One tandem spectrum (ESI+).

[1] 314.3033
strong (>30%): 296.2933 [C19H38NO+] 314.2991
medium (5-30%): 95.0849 [C7H11+] 286.3092 297.2778 [C19H37O2+]
weak (<5%): 97.1005 [C7H13+] 109.1003 [C8H13+] 111.1164 [C8H15+] 123.1164 [C9H15+] 137.1315 142.1222 212.2000 239.2354 240.2393 253.2503 [C17H33O+] 257.2465 258.2497 296.3325
Annotation: Level 3: C19H39NO2 | [M+H]+ | Heptadecanoyl Ethanolamide or isomer | C(O)CNC(=O)CCCCCCCCCCCCCCCC Shorthand NAE 17:0. The spectrum does not place double bonds or branches. It comes off at 25.3 min.

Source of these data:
Source: Homo sapiens
Acquired on: LTQ Orbitrap Velos
Preparation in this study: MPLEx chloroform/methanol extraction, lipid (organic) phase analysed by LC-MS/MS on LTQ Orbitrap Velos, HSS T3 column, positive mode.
Sample: time: 48 h; treatment: icMERS-CoV infection; extract: MPLEx chloroform phase (lipids); method: lipidomics, positive mode, HSS T3 column, LTQ Orbitrap Velos; material: primary human microvascular endothelial cells
Title: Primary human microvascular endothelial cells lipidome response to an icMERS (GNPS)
Keywords: omics, lipidomics, MERS-CoV
